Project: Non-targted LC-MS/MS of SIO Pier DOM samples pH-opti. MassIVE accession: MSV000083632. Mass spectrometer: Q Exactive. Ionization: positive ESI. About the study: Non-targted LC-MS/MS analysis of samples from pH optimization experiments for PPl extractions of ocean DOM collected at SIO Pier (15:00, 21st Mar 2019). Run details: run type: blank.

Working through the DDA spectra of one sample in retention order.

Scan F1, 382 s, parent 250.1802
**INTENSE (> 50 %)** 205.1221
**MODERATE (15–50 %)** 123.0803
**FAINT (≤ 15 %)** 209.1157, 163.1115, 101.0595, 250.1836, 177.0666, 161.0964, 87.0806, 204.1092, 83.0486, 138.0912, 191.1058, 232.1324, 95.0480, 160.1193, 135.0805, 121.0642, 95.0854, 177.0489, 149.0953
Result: The ion is C15H24NO2+. Estimated probability 0.95.
Annotated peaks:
  205.1221 C13H17O2+ loss of C2H7N
  163.1115 C11H15O+ loss of C4H9NO
  161.0964 C11H13O+ loss of C4H11NO
  138.0912 C8H12NO+
  101.0595 C5H9O2+
  87.0806 C5H11O+
  83.0486 C5H7O+

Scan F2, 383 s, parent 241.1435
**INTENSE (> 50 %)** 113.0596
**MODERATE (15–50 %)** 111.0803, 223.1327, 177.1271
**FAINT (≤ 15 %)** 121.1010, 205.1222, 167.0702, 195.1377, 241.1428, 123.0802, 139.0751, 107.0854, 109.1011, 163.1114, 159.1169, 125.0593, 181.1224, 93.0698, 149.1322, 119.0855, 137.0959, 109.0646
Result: The ion is C13H21O4+. Estimated probability 0.98.
Annotated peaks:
  241.1428 C13H21O4+ precursor
  223.1327 C13H19O3+ loss of H2O
  205.1222 C13H17O2+ loss of 2 H2O
  195.1377 C12H19O2+ loss of CH2O2
  177.1271 C12H17O+ loss of CH2O2 + H2O
  167.0702 C9H11O3+ loss of C4H10O
  139.0751 C8H11O2+
  121.1010 C9H13+
  113.0596 C6H9O2+
  111.0803 C7H11O+
  107.0854 C8H11+

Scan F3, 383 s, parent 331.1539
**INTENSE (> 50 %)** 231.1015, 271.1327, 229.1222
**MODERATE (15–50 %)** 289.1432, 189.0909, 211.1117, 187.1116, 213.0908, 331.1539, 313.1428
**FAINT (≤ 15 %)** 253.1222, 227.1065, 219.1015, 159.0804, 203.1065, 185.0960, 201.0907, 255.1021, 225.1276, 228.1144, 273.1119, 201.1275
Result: The ion is C19H23O5+. Estimated probability 0.99.
Annotated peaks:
  331.1539 C19H23O5+ precursor
  313.1428 C19H21O4+ loss of H2O
  289.1432 C17H21O4+ loss of C2H2O
  273.1119 C16H17O4+ loss of C3H6O
  271.1327 C17H19O3+ loss of C2H4O2
  255.1021 C16H15O3+ loss of C3H8O2
  253.1222 C17H17O2+ loss of C2H6O3
  231.1015 C14H15O3+
  229.1222 C15H17O2+
  227.1065 C15H15O2+
  225.1276 C16H17O+
  219.1015 C13H15O3+
  213.0908 C14H13O2+
  211.1117 C15H15O+
  203.1065 C13H15O2+
  201.0907 C13H13O2+
  189.0909 C12H13O2+
  187.1116 C13H15O+
  185.0960 C13H13O+
  159.0804 C11H11O+

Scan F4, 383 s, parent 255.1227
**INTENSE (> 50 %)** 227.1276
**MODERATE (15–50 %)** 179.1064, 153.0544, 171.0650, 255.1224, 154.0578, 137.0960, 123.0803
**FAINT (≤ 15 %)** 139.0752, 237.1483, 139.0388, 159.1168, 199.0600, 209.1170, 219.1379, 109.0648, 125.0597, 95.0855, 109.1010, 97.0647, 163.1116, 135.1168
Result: The ion is C13H19O5+. Estimated probability 0.96.
Annotated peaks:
  255.1224 C13H19O5+ precursor
  227.1276 C12H19O4+ loss of CO
  209.1170 C12H17O3+ loss of CH2O2
  199.0600 C9H11O5+ loss of C4H8
  179.1064 C11H15O2+ loss of C2H4O3
  171.0650 C8H11O4+ loss of C5H8O
  163.1116 C11H15O+ loss of C2H4O4
  159.1168 C12H15+ loss of CH4O5
  153.0544 C8H9O3+
  139.0752 C8H11O2+
  139.0388 C7H7O3+
  137.0960 C9H13O+
  135.1168 C10H15+
  125.0597 C7H9O2+
  109.1010 C8H13+
  109.0648 C7H9O+
  97.0647 C6H9O+
  95.0855 C7H11+

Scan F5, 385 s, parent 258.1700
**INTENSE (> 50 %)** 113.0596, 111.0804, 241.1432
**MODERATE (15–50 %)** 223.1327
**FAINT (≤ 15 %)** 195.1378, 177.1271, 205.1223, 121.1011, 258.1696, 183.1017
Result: The ion is C13H24NO4+. Estimated probability 1.00.
Annotated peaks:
  258.1696 C13H24NO4+ precursor
  241.1432 C13H21O4+ loss of NH3
  223.1327 C13H19O3+ loss of H2O + NH3
  205.1223 C13H17O2+ loss of 2 H2O + NH3
  195.1378 C12H19O2+ loss of CH5NO2
  177.1271 C12H17O+ loss of CH7NO3
  121.1011 C9H13+
  113.0596 C6H9O2+
  111.0804 C7H11O+

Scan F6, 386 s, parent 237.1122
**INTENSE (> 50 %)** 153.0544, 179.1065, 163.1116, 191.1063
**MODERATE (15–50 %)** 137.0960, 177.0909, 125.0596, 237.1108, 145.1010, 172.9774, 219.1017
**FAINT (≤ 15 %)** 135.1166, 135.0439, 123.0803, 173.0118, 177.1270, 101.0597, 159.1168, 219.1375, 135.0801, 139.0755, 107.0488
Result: Likely formula C13H16O4 ([M+H]+, ion C13H17O4+). Estimated probability 0.83.
Annotated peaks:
  237.1108 C13H17O4+ precursor
  219.1017 C13H15O3+ loss of H2O
  191.1063 C12H15O2+ loss of CH2O2
  179.1065 C11H15O2+ loss of C2H2O2
  177.0909 C11H13O2+ loss of C2H4O2
  163.1116 C11H15O+ loss of C2H2O3
  159.1168 C12H15+ loss of CH2O4
  153.0544 C8H9O3+ loss of C5H8O
  145.1010 C11H13+ loss of C2H4O4
  139.0755 C8H11O2+ loss of C5H6O2
  137.0960 C9H13O+
  135.1166 C10H15+
  135.0801 C9H11O+
  135.0439 C8H7O2+
  125.0596 C7H9O2+
  107.0488 C7H7O+
  101.0597 C5H9O2+
Ranked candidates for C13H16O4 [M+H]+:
  CC1(C)CC(=O)C2=C(C1)OC1OC(=O)CC21C 19%
  CC12CCC(=O)C(CCC(=O)O)=C1CCC2=O 3%
  something else 78%

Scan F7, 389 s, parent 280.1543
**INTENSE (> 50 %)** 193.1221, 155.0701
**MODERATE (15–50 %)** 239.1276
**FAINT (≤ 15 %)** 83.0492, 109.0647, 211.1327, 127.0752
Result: The ion is C15H22NO4+. Estimated probability 0.96.
Annotated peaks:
  239.1276 C13H19O4+ loss of C2H3N
  211.1327 C12H19O3+ loss of C3H3NO
  193.1221 C12H17O2+ loss of C3H5NO2
  155.0701 C8H11O3+
  127.0752 C7H11O2+
  109.0647 C7H9O+
  83.0492 C5H7O+

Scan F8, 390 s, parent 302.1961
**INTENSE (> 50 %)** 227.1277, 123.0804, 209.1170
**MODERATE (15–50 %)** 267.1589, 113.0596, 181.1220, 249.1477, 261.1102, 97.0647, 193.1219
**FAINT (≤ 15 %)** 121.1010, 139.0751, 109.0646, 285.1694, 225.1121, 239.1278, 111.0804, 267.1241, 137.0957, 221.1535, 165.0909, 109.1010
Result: The ion is C15H28NO5+. Estimated probability 1.00.
Annotated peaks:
  285.1694 C15H25O5+ loss of NH3
  267.1589 C15H23O4+ loss of H2O + NH3
  249.1477 C15H21O3+ loss of 2 H2O + NH3
  239.1278 C13H19O4+ loss of C2H9NO
  227.1277 C12H19O4+ loss of C3H9NO
  225.1121 C12H17O4+ loss of C3H11NO
  221.1535 C14H21O2+ loss of CH7NO3
  209.1170 C12H17O3+ loss of C3H11NO2
  193.1219 C12H17O2+
  181.1220 C11H17O2+
  165.0909 C10H13O2+
  139.0751 C8H11O2+
  137.0957 C9H13O+
  121.1010 C9H13+
  113.0596 C6H9O2+
  111.0804 C7H11O+
  109.1010 C8H13+
  109.0646 C7H9O+
  97.0647 C6H9O+

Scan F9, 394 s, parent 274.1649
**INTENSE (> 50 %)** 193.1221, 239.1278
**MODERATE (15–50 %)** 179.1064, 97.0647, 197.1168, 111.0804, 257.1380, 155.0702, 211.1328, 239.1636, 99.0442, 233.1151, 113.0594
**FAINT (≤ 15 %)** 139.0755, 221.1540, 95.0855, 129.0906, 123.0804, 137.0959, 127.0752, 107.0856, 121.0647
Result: The ion is C13H24NO5+. Estimated probability 1.00.
Annotated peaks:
  257.1380 C13H21O5+ loss of NH3
  239.1278 C13H19O4+ loss of H2O + NH3
  211.1328 C12H19O3+ loss of CH5NO2
  197.1168 C11H17O3+ loss of C2H7NO2
  193.1221 C12H17O2+ loss of CH7NO3
  179.1064 C11H15O2+ loss of C2H9NO3
  155.0702 C8H11O3+
  139.0755 C8H11O2+
  137.0959 C9H13O+
  129.0906 C7H13O2+
  127.0752 C7H11O2+
  121.0647 C8H9O+
  113.0594 C6H9O2+
  111.0804 C7H11O+
  107.0856 C8H11+
  99.0442 C5H7O2+
  97.0647 C6H9O+
  95.0855 C7H11+

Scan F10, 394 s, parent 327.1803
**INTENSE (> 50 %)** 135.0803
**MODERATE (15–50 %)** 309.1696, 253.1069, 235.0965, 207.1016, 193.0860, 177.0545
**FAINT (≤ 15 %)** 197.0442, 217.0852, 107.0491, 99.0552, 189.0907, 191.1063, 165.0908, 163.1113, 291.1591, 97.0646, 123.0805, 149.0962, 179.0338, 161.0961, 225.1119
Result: Unknown.

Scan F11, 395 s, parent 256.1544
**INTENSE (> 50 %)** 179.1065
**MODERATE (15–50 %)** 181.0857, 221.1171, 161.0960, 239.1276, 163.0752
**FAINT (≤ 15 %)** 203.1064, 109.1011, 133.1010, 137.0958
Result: The ion is C13H22NO4+. Estimated probability 1.00.
Annotated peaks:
  239.1276 C13H19O4+ loss of NH3
  221.1171 C13H17O3+ loss of H2O + NH3
  203.1064 C13H15O2+ loss of 2 H2O + NH3
  181.0857 C10H13O3+ loss of C3H9NO
  179.1065 C11H15O2+ loss of C2H7NO2
  163.0752 C10H11O2+ loss of C3H11NO2
  161.0960 C11H13O+ loss of C2H9NO3

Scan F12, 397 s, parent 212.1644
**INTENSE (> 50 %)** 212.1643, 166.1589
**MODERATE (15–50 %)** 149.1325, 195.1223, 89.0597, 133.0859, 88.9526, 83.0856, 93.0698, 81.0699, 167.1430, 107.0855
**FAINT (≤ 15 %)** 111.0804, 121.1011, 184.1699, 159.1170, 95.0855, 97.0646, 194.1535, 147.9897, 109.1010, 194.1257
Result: The ion is C12H22NO2+. Estimated probability 0.99.
Annotated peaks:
  212.1643 C12H22NO2+ precursor
  194.1535 C12H20NO+ loss of H2O
  184.1699 C11H22NO+ loss of CO
  167.1430 C11H19O+ loss of CH3NO
  166.1589 C11H20N+ loss of CH2O2
  159.1170 C12H15+ loss of 2 H2O + NH3
  149.1325 C11H17+ loss of CH5NO2
  121.1011 C9H13+ loss of C3H9NO2
  111.0804 C7H11O+
  109.1010 C8H13+
  107.0855 C8H11+
  97.0646 C6H9O+
  95.0855 C7H11+
  93.0698 C7H9+
  83.0856 C6H11+
  81.0699 C6H9+

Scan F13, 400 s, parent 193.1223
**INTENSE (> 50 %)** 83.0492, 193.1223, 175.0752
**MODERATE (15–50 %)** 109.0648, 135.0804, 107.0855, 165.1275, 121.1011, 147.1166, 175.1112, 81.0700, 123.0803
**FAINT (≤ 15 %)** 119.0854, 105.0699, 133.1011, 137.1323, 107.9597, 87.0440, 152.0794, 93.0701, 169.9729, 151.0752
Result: The ion is C12H17O2+. Estimated probability 1.00.
Annotated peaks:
  193.1223 C12H17O2+ precursor
  175.1112 C12H15O+ loss of H2O
  165.1275 C11H17O+ loss of CO
  151.0752 C9H11O2+ loss of C3H6
  147.1166 C11H15+ loss of CH2O2
  137.1323 C10H17+ loss of C2O2
  135.0804 C9H11O+ loss of C3H6O
  133.1011 C10H13+ loss of C2H4O2
  121.1011 C9H13+ loss of C3H4O2
  119.0854 C9H11+ loss of C3H6O2
  109.0648 C7H9O+ loss of C5H8O
  107.0855 C8H11+ loss of C4H6O2
  105.0699 C8H9+ loss of C4H8O2
  93.0701 C7H9+
  87.0440 C4H7O2+
  83.0492 C5H7O+
  81.0700 C6H9+

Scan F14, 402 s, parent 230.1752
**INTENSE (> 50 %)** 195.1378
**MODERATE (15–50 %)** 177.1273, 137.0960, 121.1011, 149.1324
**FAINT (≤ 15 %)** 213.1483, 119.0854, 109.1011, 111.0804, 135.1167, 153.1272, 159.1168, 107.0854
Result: Likely formula C12H20O3 ([M+NH4]+, ion C12H24NO3+). Estimated probability 0.97.
Annotated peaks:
  213.1483 C12H21O3+ loss of NH3
  195.1378 C12H19O2+ loss of H2O + NH3
  177.1273 C12H17O+ loss of 2 H2O + NH3
  149.1324 C11H17+ loss of CH7NO3
  137.0960 C9H13O+ loss of C3H11NO2
  135.1167 C10H15+ loss of C2H9NO3
  121.1011 C9H13+
  119.0854 C9H11+
  111.0804 C7H11O+
  109.1011 C8H13+

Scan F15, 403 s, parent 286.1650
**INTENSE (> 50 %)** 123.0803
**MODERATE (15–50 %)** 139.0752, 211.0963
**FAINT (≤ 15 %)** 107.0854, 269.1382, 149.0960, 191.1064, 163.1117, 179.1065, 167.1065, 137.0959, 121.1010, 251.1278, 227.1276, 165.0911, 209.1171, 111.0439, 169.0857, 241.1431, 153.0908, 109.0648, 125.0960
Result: The ion is C14H24NO5+. Estimated probability 0.99.
Annotated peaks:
  269.1382 C14H21O5+ loss of NH3
  251.1278 C14H19O4+ loss of H2O + NH3
  241.1431 C13H21O4+ loss of CH3NO
  227.1276 C12H19O4+ loss of C2H5NO
  211.0963 C11H15O4+ loss of C3H9NO
  209.1171 C12H17O3+ loss of C2H7NO2
  191.1064 C12H15O2+ loss of C2H9NO3
  179.1065 C11H15O2+
  169.0857 C9H13O3+
  167.1065 C10H15O2+
  165.0911 C10H13O2+
  163.1117 C11H15O+
  153.0908 C9H13O2+
  149.0960 C10H13O+
  139.0752 C8H11O2+
  137.0959 C9H13O+
  125.0960 C8H13O+
  121.1010 C9H13+
  111.0439 C6H7O2+
  109.0648 C7H9O+
  107.0854 C8H11+

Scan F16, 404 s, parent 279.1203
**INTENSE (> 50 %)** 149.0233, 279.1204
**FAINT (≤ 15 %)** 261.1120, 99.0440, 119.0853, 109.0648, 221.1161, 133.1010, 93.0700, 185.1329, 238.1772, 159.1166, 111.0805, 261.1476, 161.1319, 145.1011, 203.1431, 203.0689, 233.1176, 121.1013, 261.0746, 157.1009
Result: The ion is C13H20NaO5+. This ion alone may not settle the call. Estimated probability 0.98.
Annotated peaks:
  279.1204 C13H20NaO5+ precursor
  221.1161 C13H17O3+ loss of H3NaO2
  161.1319 C12H17+
  159.1166 C12H15+
  157.1009 C12H13+
  149.0233 C8H5O3+
  145.1011 C11H13+
  133.1010 C10H13+
  121.1013 C9H13+
  119.0853 C9H11+
  111.0805 C7H11O+
  109.0648 C7H9O+
  99.0440 C5H7O2+
  93.0700 C7H9+

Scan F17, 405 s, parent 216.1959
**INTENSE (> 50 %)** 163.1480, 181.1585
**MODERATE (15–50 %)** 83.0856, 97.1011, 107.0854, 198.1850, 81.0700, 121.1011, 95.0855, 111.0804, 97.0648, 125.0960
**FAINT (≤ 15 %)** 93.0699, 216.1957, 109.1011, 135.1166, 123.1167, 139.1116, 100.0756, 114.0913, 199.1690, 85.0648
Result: The ion is C12H26NO2+. Estimated probability 1.00.
Annotated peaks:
  216.1957 C12H26NO2+ precursor
  199.1690 C12H23O2+ loss of NH3
  198.1850 C12H24NO+ loss of H2O
  181.1585 C12H21O+ loss of H2O + NH3
  163.1480 C12H19+ loss of 2 H2O + NH3
  139.1116 C9H15O+ loss of C3H11NO
  135.1166 C10H15+ loss of C2H11NO2
  123.1167 C9H15+ loss of C3H11NO2
  121.1011 C9H13+ loss of C3H13NO2
  114.0913 C6H12NO+
  111.0804 C7H11O+
  109.1011 C8H13+
  107.0854 C8H11+
  100.0756 C5H10NO+
  97.1011 C7H13+
  97.0648 C6H9O+
  95.0855 C7H11+
  93.0699 C7H9+
  85.0648 C5H9O+
  83.0856 C6H11+
  81.0700 C6H9+

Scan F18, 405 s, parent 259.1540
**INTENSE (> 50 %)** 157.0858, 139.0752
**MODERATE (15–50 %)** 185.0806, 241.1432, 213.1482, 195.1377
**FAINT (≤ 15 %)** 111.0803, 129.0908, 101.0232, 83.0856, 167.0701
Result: Likely formula C13H22O5 ([M+H]+, ion C13H23O5+). Estimated probability 0.97.
Annotated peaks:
  241.1432 C13H21O4+ loss of H2O
  213.1482 C12H21O3+ loss of CH2O2
  195.1377 C12H19O2+ loss of CH2O2 + H2O
  185.0806 C9H13O4+ loss of C4H10O
  157.0858 C8H13O3+
  139.0752 C8H11O2+
  129.0908 C7H13O2+
  111.0803 C7H11O+
  101.0232 C4H5O3+
  83.0856 C6H11+

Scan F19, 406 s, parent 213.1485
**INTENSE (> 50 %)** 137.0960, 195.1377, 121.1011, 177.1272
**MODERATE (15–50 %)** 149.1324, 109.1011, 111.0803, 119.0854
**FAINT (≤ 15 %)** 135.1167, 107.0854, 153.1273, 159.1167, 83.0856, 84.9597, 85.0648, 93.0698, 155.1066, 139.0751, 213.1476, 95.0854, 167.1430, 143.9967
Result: Level 3: related to the [M+H]+ ion of Loliolide, CC1(C)CC(O)CC2(C)OC(=O)C=C12, with +CH4 (+16.0313 Da). Ion C12H21O3+, neutral C12H20O3. The scaffold is a hypothesis. May be an in-source fragment of F18.
Annotated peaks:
  213.1476 C12H21O3+ precursor
  195.1377 C12H19O2+ loss of H2O
  177.1272 C12H17O+ loss of 2 H2O
  167.1430 C11H19O+ loss of CH2O2
  159.1167 C12H15+ loss of 3 H2O
  153.1273 C10H17O+ loss of C2H4O2
  149.1324 C11H17+ loss of CH2O2 + H2O
  139.0751 C8H11O2+ loss of C4H10O
  137.0960 C9H13O+ loss of C3H8O2
  135.1167 C10H15+ loss of C2H6O3
  121.1011 C9H13+ loss of C3H8O3
  119.0854 C9H11+ loss of C3H10O3
  111.0803 C7H11O+
  109.1011 C8H13+
  107.0854 C8H11+
  95.0854 C7H11+
  93.0698 C7H9+

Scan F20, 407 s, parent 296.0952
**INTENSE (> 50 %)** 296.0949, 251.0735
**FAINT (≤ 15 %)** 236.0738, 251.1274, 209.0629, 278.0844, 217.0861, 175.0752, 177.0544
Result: C14H18NO4S+ fits the precursor and fragments; [M+H]+ of C14H17NO4S. Structure not assigned.
Annotated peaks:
  296.0949 C14H18NO4S+ precursor
  278.0844 C14H16NO3S+ loss of H2O
  251.0735 C13H15O3S+ loss of CH3NO
  236.0738 C12H14NO2S+ loss of C2H4O2
  217.0861 C13H13O3+ loss of CH5NOS
  209.0629 C11H13O2S+ loss of C3H5NO2
  175.0752 C11H11O2+
